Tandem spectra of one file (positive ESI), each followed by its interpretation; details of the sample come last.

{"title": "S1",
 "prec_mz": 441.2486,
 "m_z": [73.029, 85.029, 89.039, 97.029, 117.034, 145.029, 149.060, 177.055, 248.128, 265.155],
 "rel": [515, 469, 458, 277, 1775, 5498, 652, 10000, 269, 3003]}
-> Unassigned. RT 284 s.

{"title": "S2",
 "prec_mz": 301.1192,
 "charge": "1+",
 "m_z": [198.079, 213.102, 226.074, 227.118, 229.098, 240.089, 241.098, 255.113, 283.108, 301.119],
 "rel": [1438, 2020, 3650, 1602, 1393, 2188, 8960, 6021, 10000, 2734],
 "assignment": ["C12H10N2O+•", "C13H13N2O+ (loss of C3H4O3)", "C13H10N2O2+•", "C14H15N2O+ (loss of C2H2O3)", "C13H13N2O2+ (loss of C3H4O2)", "C14H12N2O2+•", "C14H13N2O2+ (loss of C2H4O2)", "C15H15N2O2+ (loss of CH2O2)", "C16H15N2O3+ (loss of H2O)", "precursor"]}
-> Likely formula C16H16N2O4 ([M+H]+, ion C16H17N2O4+). RT 281 s.
Structure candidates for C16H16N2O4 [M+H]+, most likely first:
- C=CC1=C(C)C(=CC2=NC(=O)C(CCC(=O)O)=C2C)NC1=O: 0.15
- other: 0.85

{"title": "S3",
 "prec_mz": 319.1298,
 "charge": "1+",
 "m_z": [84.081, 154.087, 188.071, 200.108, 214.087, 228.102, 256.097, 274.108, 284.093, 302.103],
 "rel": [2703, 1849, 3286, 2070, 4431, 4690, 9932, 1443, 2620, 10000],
 "assignment": ["C5H10N+", "C8H12NO2+", "C11H10NO2+", "C13H14NO+", "C13H12NO2+", "C14H14NO2+ (loss of C2H5NO3)", "C15H14NO3+ (loss of CH5NO2)", "C15H16NO4+ (loss of CH3NO)", "C16H14NO4+ (loss of H2O + NH3)", "C16H16NO5+ (loss of NH3)"]}
-> The ion is C16H19N2O5+. RT 276 s.

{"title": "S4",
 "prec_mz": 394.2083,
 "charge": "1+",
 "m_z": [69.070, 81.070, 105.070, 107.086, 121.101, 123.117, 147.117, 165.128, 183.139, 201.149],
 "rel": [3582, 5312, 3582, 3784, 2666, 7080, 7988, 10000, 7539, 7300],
 "assignment": ["C5H9+", "C6H9+", "C8H9+", "C8H11+", "C9H13+", "C9H15+", "C11H15+", "C11H17O+", "C11H19O2+", "C11H21O3+"]}
-> The ion is C17H32NO9+. RT 277 s.

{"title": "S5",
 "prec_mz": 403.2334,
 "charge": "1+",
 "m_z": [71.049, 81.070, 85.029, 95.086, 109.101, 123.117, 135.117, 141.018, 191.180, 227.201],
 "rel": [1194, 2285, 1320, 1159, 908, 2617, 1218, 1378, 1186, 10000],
 "assignment": ["C4H7O+", "C6H9+", "C4H5O2+", "C7H11+", "C8H13+", "C9H15+", "C10H15+", "C6H5O4+", "C14H23+", "C14H27O2+"]}
-> Best ion formula, uncertain: C20H35O8+. RT 284 s.

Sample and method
Organism: Mus musculus
Mass spectrometer: Q Exactive
Sample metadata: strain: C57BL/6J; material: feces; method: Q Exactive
Project: Hyperglycemic Gut Antibiotic Resilience
